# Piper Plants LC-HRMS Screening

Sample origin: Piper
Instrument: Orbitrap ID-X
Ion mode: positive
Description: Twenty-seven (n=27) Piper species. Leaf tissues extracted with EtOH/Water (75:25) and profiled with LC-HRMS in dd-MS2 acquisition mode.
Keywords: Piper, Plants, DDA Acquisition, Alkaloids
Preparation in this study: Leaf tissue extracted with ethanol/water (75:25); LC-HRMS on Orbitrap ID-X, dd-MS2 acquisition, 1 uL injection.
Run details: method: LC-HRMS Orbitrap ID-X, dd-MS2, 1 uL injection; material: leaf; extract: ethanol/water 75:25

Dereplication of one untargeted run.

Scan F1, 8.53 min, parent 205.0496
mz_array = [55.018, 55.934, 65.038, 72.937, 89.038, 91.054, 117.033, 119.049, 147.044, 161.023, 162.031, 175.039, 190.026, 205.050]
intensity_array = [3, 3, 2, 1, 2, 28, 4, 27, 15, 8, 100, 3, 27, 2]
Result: Composition C11H9O4+; not identified further. Possibly formed in the source. Confidence 1.00.

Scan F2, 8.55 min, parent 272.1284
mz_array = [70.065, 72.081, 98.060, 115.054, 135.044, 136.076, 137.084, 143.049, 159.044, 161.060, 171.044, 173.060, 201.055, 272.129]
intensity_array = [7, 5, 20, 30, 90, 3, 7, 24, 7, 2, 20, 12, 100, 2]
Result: Level 2: Piperyline | C16H17NO3 | [M+H]+ | C(=CC=CC(=O)N1CCCC1)c1ccc2c(c1)OCO2

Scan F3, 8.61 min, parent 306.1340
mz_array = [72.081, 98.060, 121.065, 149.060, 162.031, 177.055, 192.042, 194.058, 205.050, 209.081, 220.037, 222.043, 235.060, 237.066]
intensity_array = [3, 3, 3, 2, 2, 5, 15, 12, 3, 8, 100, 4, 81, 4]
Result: Composition C16H20NO5+; not identified further. Possibly formed in the source. Confidence 1.00.

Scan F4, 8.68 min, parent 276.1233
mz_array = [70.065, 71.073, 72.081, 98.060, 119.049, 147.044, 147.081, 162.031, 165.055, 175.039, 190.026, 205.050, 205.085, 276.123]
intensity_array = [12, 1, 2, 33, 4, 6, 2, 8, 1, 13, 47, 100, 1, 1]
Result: Composition C15H18NO4+; not identified further. Possibly formed in the source. Confidence 1.00.

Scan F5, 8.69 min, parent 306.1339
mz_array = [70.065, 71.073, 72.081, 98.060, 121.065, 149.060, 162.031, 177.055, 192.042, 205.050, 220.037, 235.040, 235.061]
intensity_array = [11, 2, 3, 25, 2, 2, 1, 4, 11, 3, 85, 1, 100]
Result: Composition C16H20NO5+; not identified further. Possibly formed in the source. Confidence 1.00.

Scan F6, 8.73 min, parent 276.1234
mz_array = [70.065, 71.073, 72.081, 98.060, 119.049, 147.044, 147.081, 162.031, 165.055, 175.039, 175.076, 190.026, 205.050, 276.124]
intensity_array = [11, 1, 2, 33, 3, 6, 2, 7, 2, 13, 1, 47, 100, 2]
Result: Composition C15H18NO4+; not identified further. Confidence 1.00.

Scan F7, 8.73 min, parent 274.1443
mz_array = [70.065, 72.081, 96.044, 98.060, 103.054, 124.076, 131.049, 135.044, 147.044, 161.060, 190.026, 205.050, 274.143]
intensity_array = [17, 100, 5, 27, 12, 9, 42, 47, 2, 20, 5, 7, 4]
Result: Composition C16H20NO3+; not identified further. Class: Benzodioxoles. Confidence 0.99.
Possible structures for C16H19NO3 [M+H]+ (probability): 5-(1,3-benzodioxol-5-yl)-1-pyrrolidin-1-ylpent-4-en-1-one, O=C(CCC=Cc1ccc2c(c1)OCO2)N1CCCC1 (in silico), p=13%; other, p=87%

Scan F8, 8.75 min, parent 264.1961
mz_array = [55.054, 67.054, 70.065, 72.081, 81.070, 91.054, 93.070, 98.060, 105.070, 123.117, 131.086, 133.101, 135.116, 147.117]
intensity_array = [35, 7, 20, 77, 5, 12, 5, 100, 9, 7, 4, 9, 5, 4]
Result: Composition C16H26NO2+; not identified further. Confidence 0.99.

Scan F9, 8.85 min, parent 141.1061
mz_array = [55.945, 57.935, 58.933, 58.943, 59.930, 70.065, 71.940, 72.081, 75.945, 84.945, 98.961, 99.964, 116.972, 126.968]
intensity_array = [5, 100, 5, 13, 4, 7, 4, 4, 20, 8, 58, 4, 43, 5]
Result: No annotation.

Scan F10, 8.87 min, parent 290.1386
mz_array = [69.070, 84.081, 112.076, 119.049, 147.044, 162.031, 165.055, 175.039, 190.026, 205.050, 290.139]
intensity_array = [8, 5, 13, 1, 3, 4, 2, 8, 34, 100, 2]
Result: Composition C16H20NO4+; not identified further. Confidence 1.00.

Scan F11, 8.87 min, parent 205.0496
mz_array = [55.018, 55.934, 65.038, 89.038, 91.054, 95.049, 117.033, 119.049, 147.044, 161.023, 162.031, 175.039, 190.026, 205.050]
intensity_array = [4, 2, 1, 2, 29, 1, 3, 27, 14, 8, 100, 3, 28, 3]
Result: Composition C11H9O4+; not identified further. Possibly formed in the source. Confidence 1.00.

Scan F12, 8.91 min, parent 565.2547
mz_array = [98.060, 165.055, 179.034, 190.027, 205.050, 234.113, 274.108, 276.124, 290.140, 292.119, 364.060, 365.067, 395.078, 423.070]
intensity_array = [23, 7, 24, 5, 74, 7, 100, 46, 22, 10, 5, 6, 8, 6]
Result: Not annotated.

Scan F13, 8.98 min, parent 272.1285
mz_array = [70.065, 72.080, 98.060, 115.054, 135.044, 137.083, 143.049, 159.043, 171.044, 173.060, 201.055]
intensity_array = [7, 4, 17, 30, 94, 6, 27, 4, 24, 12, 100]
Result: Piperyline, C16H17NO3, [M+H]+, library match (level 2). SMILES C(C=CC(=O)N1CCCC1)=Cc1ccc2c(c1)OCO2. Belongs to Organoheterocyclic compounds > Benzodioxoles.

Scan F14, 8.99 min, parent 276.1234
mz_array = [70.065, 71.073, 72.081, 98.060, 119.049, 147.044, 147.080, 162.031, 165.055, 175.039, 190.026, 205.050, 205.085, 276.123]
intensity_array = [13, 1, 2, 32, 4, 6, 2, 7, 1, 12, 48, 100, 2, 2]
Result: Composition C15H18NO4+; not identified further. Confidence 1.00.

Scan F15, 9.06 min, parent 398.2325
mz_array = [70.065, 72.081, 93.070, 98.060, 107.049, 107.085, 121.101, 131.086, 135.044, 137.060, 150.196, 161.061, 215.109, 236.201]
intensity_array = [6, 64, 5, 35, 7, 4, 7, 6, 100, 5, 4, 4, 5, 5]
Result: Likely formula C24H31NO4 ([M+H]+, ion C24H32NO4+). Class: Benzodioxoles. Confidence 0.92.
Possible structures for C24H31NO4 [M+H]+ (probability): O=C(C=CC=CCCCCCCC1OC1c1ccc2c(c1)OCO2)N1CCCC1 (in silico), p=4%; O=C(C=CC=CCCCCCC(O)C=Cc1ccc2c(c1)OCO2)N1CCCC1 (in silico), p=3%; O=C(C=CC1OC1CCCCCCC=Cc1ccc2c(c1)OCO2)N1CCCC1 (in silico), p=3%; O=C(C=CC=CC(O)CCCCCC=Cc1ccc2c(c1)OCO2)N1CCCC1 (in silico), p=3%; other, p=87%

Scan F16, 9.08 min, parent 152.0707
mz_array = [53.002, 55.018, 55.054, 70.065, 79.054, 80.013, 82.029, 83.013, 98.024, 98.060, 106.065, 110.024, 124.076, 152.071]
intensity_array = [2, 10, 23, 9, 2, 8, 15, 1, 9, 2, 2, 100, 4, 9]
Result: Composition C8H10NO2+; not identified further. Confidence 1.00.

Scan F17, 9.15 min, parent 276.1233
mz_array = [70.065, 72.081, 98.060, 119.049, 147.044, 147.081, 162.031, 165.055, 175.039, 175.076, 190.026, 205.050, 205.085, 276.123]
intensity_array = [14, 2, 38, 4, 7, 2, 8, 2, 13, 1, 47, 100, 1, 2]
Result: Composition C15H18NO4+; not identified further. Confidence 1.00.

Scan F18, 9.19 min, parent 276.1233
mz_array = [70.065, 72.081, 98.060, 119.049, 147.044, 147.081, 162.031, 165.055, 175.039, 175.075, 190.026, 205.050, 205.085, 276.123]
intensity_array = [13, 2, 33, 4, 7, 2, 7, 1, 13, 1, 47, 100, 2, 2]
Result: Composition C15H18NO4+; not identified further. Confidence 1.00.

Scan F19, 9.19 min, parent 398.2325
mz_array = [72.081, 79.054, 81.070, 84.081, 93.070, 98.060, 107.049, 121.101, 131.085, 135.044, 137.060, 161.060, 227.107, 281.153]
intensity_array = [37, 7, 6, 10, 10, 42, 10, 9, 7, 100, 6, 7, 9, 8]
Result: Likely formula C24H31NO4 ([M+H]+, ion C24H32NO4+). Class: Benzodioxoles. Confidence 0.93.
Possible structures for C24H31NO4 [M+H]+ (probability): O=C(C=CC=CCCCCCCC1OC1c1ccc2c(c1)OCO2)N1CCCC1 (in silico), p=4%; O=C(C=CC=CCCCCCC(O)C=Cc1ccc2c(c1)OCO2)N1CCCC1 (in silico), p=3%; O=C(C=CC1OC1CCCCCCC=Cc1ccc2c(c1)OCO2)N1CCCC1 (in silico), p=3%; O=C(C=CC=CC(O)CCCCCC=Cc1ccc2c(c1)OCO2)N1CCCC1 (in silico), p=3%; other, p=87%

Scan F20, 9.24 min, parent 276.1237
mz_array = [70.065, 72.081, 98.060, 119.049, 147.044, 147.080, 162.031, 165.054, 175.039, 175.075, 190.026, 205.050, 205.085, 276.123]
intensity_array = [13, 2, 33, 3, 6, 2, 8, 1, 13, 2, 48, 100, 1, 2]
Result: Composition C15H18NO4+; not identified further. Confidence 1.00.

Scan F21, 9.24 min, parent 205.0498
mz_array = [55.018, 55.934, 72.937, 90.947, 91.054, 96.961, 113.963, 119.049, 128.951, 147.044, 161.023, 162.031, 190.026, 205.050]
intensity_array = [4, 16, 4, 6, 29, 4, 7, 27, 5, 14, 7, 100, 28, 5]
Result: Composition C11H9O4+; not identified further. Possibly formed in the source. Confidence 1.00. Possibly an in-source product of F18.

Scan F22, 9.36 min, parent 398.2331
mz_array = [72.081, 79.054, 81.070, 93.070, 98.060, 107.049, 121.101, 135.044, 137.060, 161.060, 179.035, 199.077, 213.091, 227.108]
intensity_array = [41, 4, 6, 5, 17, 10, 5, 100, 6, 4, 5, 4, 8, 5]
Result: Likely formula C24H31NO4 ([M+H]+, ion C24H32NO4+). Class: Benzodioxoles. Confidence 0.92.
Possible structures for C24H31NO4 [M+H]+ (probability): O=C(C=CC=CCCCCCCC1OC1c1ccc2c(c1)OCO2)N1CCCC1 (in silico), p=4%; O=C(C=CC=CCCCCCC(O)C=Cc1ccc2c(c1)OCO2)N1CCCC1 (in silico), p=3%; O=C(C=CC1OC1CCCCCCC=Cc1ccc2c(c1)OCO2)N1CCCC1 (in silico), p=3%; O=C(C=CC=CC(O)CCCCCC=Cc1ccc2c(c1)OCO2)N1CCCC1 (in silico), p=3%; other, p=87%

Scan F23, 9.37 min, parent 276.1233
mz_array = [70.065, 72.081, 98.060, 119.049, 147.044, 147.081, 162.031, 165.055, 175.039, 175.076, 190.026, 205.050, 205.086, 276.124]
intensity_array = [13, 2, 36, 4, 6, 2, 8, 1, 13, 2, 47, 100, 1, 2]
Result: Composition C15H18NO4+; not identified further. Possibly formed in the source. Confidence 1.00.

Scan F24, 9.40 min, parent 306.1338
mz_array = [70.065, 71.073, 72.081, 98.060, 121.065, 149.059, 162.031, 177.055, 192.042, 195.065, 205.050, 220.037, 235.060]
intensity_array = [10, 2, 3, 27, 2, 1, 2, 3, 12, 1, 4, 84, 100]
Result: Composition C16H20NO5+; not identified further. Confidence 1.00.

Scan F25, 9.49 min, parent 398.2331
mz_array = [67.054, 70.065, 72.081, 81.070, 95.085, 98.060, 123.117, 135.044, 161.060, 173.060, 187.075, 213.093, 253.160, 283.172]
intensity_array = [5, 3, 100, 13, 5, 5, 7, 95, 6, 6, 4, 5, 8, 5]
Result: Likely formula C24H31NO4 ([M+H]+, ion C24H32NO4+). Class: Benzodioxoles. Confidence 0.90.
Possible structures for C24H31NO4 [M+H]+ (probability): O=C(C=CC=CCCCCCCC1OC1c1ccc2c(c1)OCO2)N1CCCC1 (in silico), p=4%; O=C(C=CC=CCCCCCC(O)C=Cc1ccc2c(c1)OCO2)N1CCCC1 (in silico), p=3%; O=C(C=CC1OC1CCCCCCC=Cc1ccc2c(c1)OCO2)N1CCCC1 (in silico), p=3%; O=C(C=CC=CC(O)CCCCCC=Cc1ccc2c(c1)OCO2)N1CCCC1 (in silico), p=3%; other, p=87%

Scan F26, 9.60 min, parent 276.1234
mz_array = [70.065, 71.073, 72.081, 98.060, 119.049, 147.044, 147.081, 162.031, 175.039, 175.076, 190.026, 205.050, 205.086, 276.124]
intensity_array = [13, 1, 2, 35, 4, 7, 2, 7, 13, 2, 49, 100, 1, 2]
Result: Composition C15H18NO4+; not identified further. Possibly formed in the source. Confidence 1.00.

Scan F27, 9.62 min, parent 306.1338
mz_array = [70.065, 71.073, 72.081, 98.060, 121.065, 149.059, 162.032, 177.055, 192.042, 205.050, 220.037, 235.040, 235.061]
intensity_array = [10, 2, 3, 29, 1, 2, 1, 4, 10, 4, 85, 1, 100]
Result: Composition C16H20NO5+; not identified further. Confidence 1.00.

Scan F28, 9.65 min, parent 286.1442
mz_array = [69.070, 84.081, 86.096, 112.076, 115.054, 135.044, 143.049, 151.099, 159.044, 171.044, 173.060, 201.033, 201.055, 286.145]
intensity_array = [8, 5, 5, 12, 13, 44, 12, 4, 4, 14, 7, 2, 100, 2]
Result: Level 2: Piperine | C17H19NO3 | [M+H]+ | N1(C(=O)C=CC=Cc2ccc3c(c2)OCO3)CCCCC1. (Alkaloids and derivatives)

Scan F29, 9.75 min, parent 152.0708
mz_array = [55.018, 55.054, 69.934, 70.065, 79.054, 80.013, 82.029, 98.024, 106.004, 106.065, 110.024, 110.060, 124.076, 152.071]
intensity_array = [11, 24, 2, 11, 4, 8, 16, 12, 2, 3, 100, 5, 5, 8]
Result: Composition C8H10NO2+; not identified further. Confidence 1.00.

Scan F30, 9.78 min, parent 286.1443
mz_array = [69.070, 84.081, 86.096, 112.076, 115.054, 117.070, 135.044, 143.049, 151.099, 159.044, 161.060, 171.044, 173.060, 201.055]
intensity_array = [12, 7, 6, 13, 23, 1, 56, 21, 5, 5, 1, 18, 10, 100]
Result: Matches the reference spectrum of Piperine. Formula C17H19NO3, ion [M+H]+, structure C1Oc2ccc(C=CC=CC(=O)N3CCCCC3)cc2O1. (Alkaloids and derivatives)
